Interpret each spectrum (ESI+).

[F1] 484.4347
{"mass_to_charge": [123.1171,142.1226,143.1259,174.1490,175.1495,311.2933,312.2951,384.3469,481.5536,484.4310], "RelativeIntensity": [7,100,11,38,4,57,15,4,5,5], "ann": ["C9H15+","C8H16NO+","","C9H20NO2+","","C20H39O2+","","","","C29H58NO4+ precursor"]}
Assignment: Ion formula probably C29H58NO4+. Likely class: Fatty Acyls. Retention time: 553 s.

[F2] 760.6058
{"mass_to_charge": [95.0904,122.0248,133.1023,144.1017,152.1206,164.0115,218.1400,236.1486,237.1456,285.9314,478.3458,480.3638,481.3539,482.3793,496.3694,497.3474,498.3746,499.3855,500.3935,547.3473,599.5161,621.4931,622.5107,671.4193,671.5201,672.5259,684.5559,692.6189,693.6083,694.6155,715.5956,757.5869,758.4578,758.4888,758.5878,760.6103], "RelativeIntensity": [6,6,5,5,8,31,5,17,5,5,6,13,5,5,19,7,51,15,13,6,5,8,6,6,22,12,13,100,40,11,5,6,5,6,33,48], "ann": ["","","","C7H14NO2+","","","","C10H22NO5+","","","","","C28H49O6+","","","C28H49O7+","","","C28H54NO6+","","C43H67O+","","","","","","C43H74NO5+","","","","","","","","","C46H82NO7+ precursor"]}
Assignment: DGTS or DGTA betaine lipid; DGTS 36:4; C46H81NO7; [M+H]+. Retention time: 720 s.

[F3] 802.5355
{"mass_to_charge": [121.1019,135.1179,146.9820,147.9820,148.9771,158.9662,164.9957,166.9977,177.1615,184.0735,216.9225,218.9173,226.9401,266.0090,312.6862,402.8204,463.2143,502.3279,504.8322,524.3048,597.4378,597.4863,598.4916,600.5055,617.4380,619.4691,620.4728,621.4807,674.3721,717.4439,718.4083,718.4684,743.4620,744.4683,745.4927,802.5427], "RelativeIntensity": [5,12,100,5,5,6,8,5,4,16,14,6,7,5,4,6,10,4,4,6,6,21,7,5,5,65,38,13,5,10,5,4,40,14,7,40], "ann": ["C9H13+","","C2H5NaO4P+","","","","","","","","","","","","","","","","","","","","","","","","","","","C39H67NaO8P+","","","C41H69NaO8P+","","","C44H78NNaO8P+ precursor"]}
Assignment: [M+Na]+ of PC 36:5, C44H78NO8P. Retention time: 737 s.

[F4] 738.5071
{"mass_to_charge": [95.0882,109.1024,121.1048,123.1170,133.1020,135.1172,136.1225,144.1035,147.1176,149.1332,161.1300,236.1498,237.1595,261.2210,263.2371,304.2612,306.2775,335.2564,337.2729,368.3538,369.3569,472.3611,473.3683,474.3750,475.3807,498.3845,597.4910,598.4911,599.4965,601.5073,734.5880,735.4943,735.6050,736.5429,736.6069], "RelativeIntensity": [3,4,9,3,5,8,4,3,5,7,4,11,4,6,8,5,5,4,3,15,4,4,3,17,8,6,100,46,15,5,9,3,6,3,21], "ann": ["","","","","C10H13+","C10H15+","","","C11H15+","C11H17+","","C10H22NO5+","","C18H29O+","C18H31O+","","C20H36NO+","","","C23H46NO2+","","","","","","","C39H65O4+","","","","","","","",""]}
Assignment: phosphatidylethanolamine; PE 36:5; C41H72NO8P; [M+H]+. Retention time: 526 s.

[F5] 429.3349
{"mass_to_charge": [95.0871,107.0861,109.1021,119.0866,121.1018,131.0844,133.1011,135.1162,145.1008,147.1173,149.0964,149.1325,159.1174,161.0972,161.1324,163.1108,163.1490,173.0963,173.1326,175.1123,175.1491,177.1260,177.1647,185.1328,187.1120,187.1470,189.1266,191.1066,192.1089,199.1474,215.1407,269.1883,393.3134,394.3193,411.3246,429.3346], "RelativeIntensity": [18,78,41,25,37,30,43,25,52,39,33,34,40,34,30,19,40,98,19,100,18,25,18,18,62,34,29,90,21,20,38,44,72,19,44,47], "ann": ["","C8H11+","C8H13+","","C9H13+","","C10H13+","C10H15+","C11H13+","C11H15+","C10H13O+","C11H17+","C12H15+","","C12H17+","C11H15O+","C12H19+","C12H13O+","C13H17+","C12H15O+","C13H19+","","C13H21+","C14H17+","C13H15O+","","C13H17O+","C12H15O2+","","C15H19+","","","C28H41O+","","C28H43O2+","C28H45O3+ precursor"]}
Assignment: Likely formula C28H44O3 ([M+H]+, ion C28H45O3+). Likely class: Steroids and steroid derivatives. Retention time: 486 s.
Possible structures for C28H44O3 [M+H]+ (probability): 0.30 Ergosterol peroxide, CC(C)C(C)C=CC(C)C1CCC2C1(C)CCC1C23C=CC2(CC(O)CCC12C)OO3 | 0.09 CC(C)CC=CC(C)C1CCC2C1(C)CCC1C23C=CC2(CC(C)(O)CCC12C)OO3 | 0.04 CC(C)C(C)C=CC(C)C1CCC2(C)C1CCC1C3(C)CCC(O)CC34C=CC12OO4 | 0.57 not listed

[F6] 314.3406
{"mass_to_charge": [114.1290,128.1438,142.1622,170.1882,175.0624,184.2063,198.2253,212.2343,226.2517,240.2670,244.2628,254.2829,268.3002,282.3159,283.3147,314.3415], "RelativeIntensity": [4,3,4,5,3,3,4,4,11,5,9,6,5,100,21,11], "ann": ["","","","","","","","","C15H32N+","","C15H34NO+","C17H36N+","C18H38N+","C19H40N+","","C20H44NO+ precursor"]}
Assignment: Likely formula C20H43NO ([M+H]+, ion C20H44NO+). Retention time: 587 s.

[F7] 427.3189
{"mass_to_charge": [107.0886,121.1018,123.1175,131.0885,133.1020,143.0858,145.1012,147.1159,157.1004,169.1008,171.1173,173.0976,183.1172,185.1326,187.1157,187.1472,189.0906,191.1059,195.1168,197.1332,199.1471,202.1071,209.1328,223.1474,225.1256,225.1688,237.1648,239.1417,239.1788,265.1615,267.1742,283.1723,285.1860,363.2675,391.3020,409.3082], "RelativeIntensity": [38,32,29,29,33,29,45,51,41,36,46,71,49,58,40,32,34,75,33,56,31,51,35,35,35,36,42,35,44,38,100,34,60,51,54,44], "ann": ["","C9H13+","C9H15+","","C10H13+","C11H11+","C11H13+","C11H15+","C12H13+","C13H13+","C13H15+","","C14H15+","C14H17+","","C14H19+","C12H13O2+","C12H15O2+","C15H15+","C15H17+","C15H19+","","C16H17+","C17H19+","","","C18H21+","C17H19O+","C18H23+","","C19H23O+","","C19H25O2+","C26H35O+","","C28H41O2+"]}
Assignment: Ion formula C28H43O3+; adduct and structure open. Retention time: 425 s.

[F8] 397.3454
{"mass_to_charge": [131.0864,133.1008,143.0871,145.1020,147.1155,155.0872,157.1011,159.1167,169.1013,171.1149,173.1313,183.1170,184.1219,185.1327,186.1384,197.1323,198.1399,199.1482,211.1469,212.1515,213.1642,214.1678,225.1633,226.1644,229.1584,239.1801,251.1808,252.1859,253.1954,284.3306,337.2914,379.3352,380.3431,380.4242,381.4297,397.3427], "RelativeIntensity": [15,22,13,23,18,14,60,40,16,34,29,57,13,69,11,75,21,71,100,22,60,14,68,16,17,43,15,18,43,17,16,58,19,36,14,22], "ann": ["C10H11+","C10H13+","","C11H13+","","","C12H13+","C12H15+","C13H13+","","","C14H15+","","C14H17+","","C15H17+","C15H18+•","C15H19+","C16H19+","","C16H21+","","C17H21+","","C16H21O+","C18H23+","","C19H24+•","C19H25+","","","C28H43+","C28H44+•","","","C28H45O+ precursor"]}
Assignment: Ion formula C28H45O+; adduct and structure open. Likely class: Steroids and steroid derivatives. Retention time: 497 s.

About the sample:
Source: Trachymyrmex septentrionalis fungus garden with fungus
Instrument: maXis
Sample: material: fungus garden; method: C18 reverse phase, ESI positive, maXis Q-TOF; strain: JKS1884; extract: dichloromethane-methanol 2:1
Project: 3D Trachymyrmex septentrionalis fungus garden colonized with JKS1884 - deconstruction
